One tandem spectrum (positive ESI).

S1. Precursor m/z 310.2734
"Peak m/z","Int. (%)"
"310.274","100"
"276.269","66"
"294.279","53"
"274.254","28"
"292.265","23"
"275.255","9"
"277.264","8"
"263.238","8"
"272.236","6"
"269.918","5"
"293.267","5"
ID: Precursor ion composition C19H36NO2+; no structure assigned. Retention time: 220 s.
Assigned peaks: 310.274 C19H36NO2+ precursor | 292.265 C19H34NO+ | 274.254 C19H32N+ | 263.238 C18H31O+

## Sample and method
Organisms in the study include: Streptomyces cattleya RLe1, Streptomyces mobaraensis RLe3, Streptomyces albospinus RLe7, Streptomyces lividans RLe9
MS platform: micrOTOF-Q II
Time: 96 hours
Medium: solid medium
Project: Lychnophora ericoides Endophytes Coculture 02
Tags: Lychnophora ericoides, Actinobacteria, Endophytes, Fungi, Streptomyces, Kitasatospora
